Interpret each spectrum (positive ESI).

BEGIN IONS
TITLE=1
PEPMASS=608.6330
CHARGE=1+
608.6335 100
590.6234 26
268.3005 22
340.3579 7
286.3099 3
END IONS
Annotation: Likely formula C40H81NO2 ([M+H]+, ion C40H82NO2+). Class: Fatty Acyls. Estimated probability 1.00. Retention time: 533 s.
Annotated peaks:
608.6335 C40H82NO2+ (precursor)
590.6234 C40H80NO+ loss of H2O
340.3579 C22H46NO+
286.3099 C18H40NO+
268.3005 C18H38N+
Candidates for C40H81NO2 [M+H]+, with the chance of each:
N-[(2S,3R)-3-hydroxyoctadecan-2-yl]docosanamide, CCCCCCCCCCCCCCCCCCCCCC(=O)NC(C)C(O)CCCCCCCCCCCCCCC 0.30
CCCCCCCCCCCCCCCCCCCCCC(=O)NC(CO)CCCCCCCCCCCCCCCC (in silico) 0.05
something else 0.65

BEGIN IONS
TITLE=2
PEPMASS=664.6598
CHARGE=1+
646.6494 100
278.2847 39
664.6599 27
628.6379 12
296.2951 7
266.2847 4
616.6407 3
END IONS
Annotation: Likely formula C43H85NO3 ([M+H]+, ion C43H86NO3+). Estimated probability 0.99. Retention time: 538 s.
Annotated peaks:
664.6599 C43H86NO3+ (precursor)
646.6494 C43H84NO2+ loss of H2O
628.6379 C43H82NO+ loss of 2 H2O
296.2951 C19H38NO+
278.2847 C19H36N+

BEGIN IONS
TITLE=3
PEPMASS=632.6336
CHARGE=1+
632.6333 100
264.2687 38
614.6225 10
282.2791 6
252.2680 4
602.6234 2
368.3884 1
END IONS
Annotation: Composition C42H82NO2+; not identified further. Estimated probability 1.00. Retention time: 534 s.
Annotated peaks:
632.6333 C42H82NO2+ (precursor)
614.6225 C42H80NO+ loss of H2O
602.6234 C41H80NO+ loss of CH2O
282.2791 C18H36NO+
264.2687 C18H34N+
252.2680 C17H34N+

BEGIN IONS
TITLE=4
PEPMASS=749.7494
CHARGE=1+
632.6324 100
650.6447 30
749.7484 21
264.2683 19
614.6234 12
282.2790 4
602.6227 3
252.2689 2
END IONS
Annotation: [M+NH4]+ of Cer 48:2;O2, C48H93NO3. Estimated probability 0.91. Retention time: 531 s.
Annotated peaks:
749.7484 C48H97N2O3+ (precursor)
650.6447 C42H84NO3+ loss of C6H13N
632.6324 C42H82NO2+
264.2683 C18H34N+

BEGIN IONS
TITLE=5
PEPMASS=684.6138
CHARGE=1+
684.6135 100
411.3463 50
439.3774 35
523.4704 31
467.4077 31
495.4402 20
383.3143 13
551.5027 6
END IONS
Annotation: Level 3: TG 38:0 | C41H78O6 | [M+NH4]+. Retention time: 546 s.
Annotated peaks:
684.6135 C41H82NO6+ (precursor)
551.5027 C35H67O4+
523.4704 C33H63O4+
495.4402 C31H59O4+
467.4077 C29H55O4+
439.3774 C27H51O4+
411.3463 C25H47O4+
383.3143 C23H43O4+

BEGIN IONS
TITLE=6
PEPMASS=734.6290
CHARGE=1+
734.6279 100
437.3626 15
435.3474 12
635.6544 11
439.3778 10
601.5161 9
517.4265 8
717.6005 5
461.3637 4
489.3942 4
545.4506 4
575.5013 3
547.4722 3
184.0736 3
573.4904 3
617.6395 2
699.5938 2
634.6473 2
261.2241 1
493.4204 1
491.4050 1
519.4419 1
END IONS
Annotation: Lipid: TG 42:3 (C45H80O6, [M+NH4]+). Only the total of carbons and double bonds is known. Retention time: 538 s.
Annotated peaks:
734.6279 C45H84NO6+ (precursor)
717.6005 C45H81O6+ loss of NH3
699.5938 C45H79O5+ loss of H2O + NH3
634.6473 C42H84NO2+ loss of C3O4
601.5161 C39H69O4+
575.5013 C37H67O4+
573.4904 C37H65O4+
547.4722 C35H63O4+
519.4419 C33H59O4+
517.4265 C33H57O4+
489.3942 C31H53O4+
461.3637 C29H49O4+
439.3778 C27H51O4+
437.3626 C27H49O4+
435.3474 C27H47O4+

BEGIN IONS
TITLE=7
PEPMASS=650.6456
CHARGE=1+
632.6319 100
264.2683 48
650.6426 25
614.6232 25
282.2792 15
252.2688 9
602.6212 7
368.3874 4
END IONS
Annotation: Cer 18:1;O2/24:0, C42H83NO3, [M+H]+; ceramide by its class-specific fragments. May be an in-source fragment of scan 4. Retention time: 531 s.
Annotated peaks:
650.6426 C42H84NO3+ (precursor)
632.6319 C42H82NO2+ loss of H2O
614.6232 C42H80NO+ loss of 2 H2O
602.6212 C41H80NO+ loss of CH4O2
282.2792 C18H36NO+
264.2683 C18H34N+
252.2688 C17H34N+

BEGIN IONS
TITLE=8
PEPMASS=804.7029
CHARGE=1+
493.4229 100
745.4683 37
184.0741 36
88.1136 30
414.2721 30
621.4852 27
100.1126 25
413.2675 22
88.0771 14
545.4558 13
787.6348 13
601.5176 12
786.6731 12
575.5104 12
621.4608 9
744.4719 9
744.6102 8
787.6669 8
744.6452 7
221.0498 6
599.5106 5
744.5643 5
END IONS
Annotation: The ion is best explained as C50H94NO6+. Retention time: 539 s.
Annotated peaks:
744.6452 C47H86NO5+ loss of C3H8O
601.5176 C39H69O4+
545.4558 C35H61O4+
493.4229 C31H57O4+
413.2675 C26H37O4+
100.1126 C6H14N+
88.0771 C4H10NO+

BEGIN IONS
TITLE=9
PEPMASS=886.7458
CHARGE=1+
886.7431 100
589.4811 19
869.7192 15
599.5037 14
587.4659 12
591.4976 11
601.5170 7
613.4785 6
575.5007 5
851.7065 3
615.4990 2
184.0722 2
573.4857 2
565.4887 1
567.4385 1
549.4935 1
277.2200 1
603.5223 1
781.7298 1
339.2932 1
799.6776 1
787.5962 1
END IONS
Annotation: Ion formula probably C55H100NO7+. Retention time: 547 s.
Annotated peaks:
886.7431 C55H100NO7+ (precursor)
869.7192 C55H97O7+ loss of NH3
851.7065 C55H95O6+ loss of H2O + NH3
615.4990 C39H67O5+
613.4785 C39H65O5+
601.5170 C39H69O4+
599.5037 C39H67O4+
591.4976 C37H67O5+
589.4811 C37H65O5+
587.4659 C37H63O5+
575.5007 C37H67O4+
573.4857 C37H65O4+

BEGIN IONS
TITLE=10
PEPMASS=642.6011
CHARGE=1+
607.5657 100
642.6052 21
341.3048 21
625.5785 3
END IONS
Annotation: diacylglycerol; DG 18:0_18:0; C39H76O5; [M+NH4]+. The spectrum gives chain length, not branching or attachment site. Retention time: 529 s.
Annotated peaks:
642.6052 C39H80NO5+ (precursor)
607.5657 C39H75O4+ loss of H2O + NH3
341.3048 C21H41O3+

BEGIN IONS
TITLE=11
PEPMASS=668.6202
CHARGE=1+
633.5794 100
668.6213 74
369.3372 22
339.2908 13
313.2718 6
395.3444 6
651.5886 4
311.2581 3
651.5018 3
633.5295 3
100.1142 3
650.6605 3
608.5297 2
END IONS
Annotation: Level 3: DG 18:1_20:0 | C41H78O5 | [M+NH4]+. Double-bond positions are not determined. Retention time: 534 s.
Annotated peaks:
668.6213 C41H82NO5+ (precursor)
651.5886 C41H79O5+ loss of NH3
633.5794 C41H77O4+ loss of H2O + NH3
369.3372 C23H45O3+
339.2908 C21H39O3+
313.2718 C19H37O3+

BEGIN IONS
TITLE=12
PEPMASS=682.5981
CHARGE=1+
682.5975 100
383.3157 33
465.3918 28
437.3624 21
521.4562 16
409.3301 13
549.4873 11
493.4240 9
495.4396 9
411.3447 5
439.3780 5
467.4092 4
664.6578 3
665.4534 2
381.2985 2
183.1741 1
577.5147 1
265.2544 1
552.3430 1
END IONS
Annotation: [M+NH4]+ of TG 38:1, C41H76O6 (rule-based lipid annotation). Retention time: 525 s.
Annotated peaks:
682.5975 C41H80NO6+ (precursor)
549.4873 C35H65O4+
521.4562 C33H61O4+
495.4396 C31H59O4+
493.4240 C31H57O4+
467.4092 C29H55O4+
465.3918 C29H53O4+
439.3780 C27H51O4+
437.3624 C27H49O4+
411.3447 C25H47O4+
409.3301 C25H45O4+
383.3157 C23H43O4+
381.2985 C23H41O4+

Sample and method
Organism: Homo sapiens
Sample: material: plasma; clinical group: scleroderma, low risk of PAH; treatment: peak exercise; method: reversed-phase LC-MS, positive mode, QTOF
Dataset: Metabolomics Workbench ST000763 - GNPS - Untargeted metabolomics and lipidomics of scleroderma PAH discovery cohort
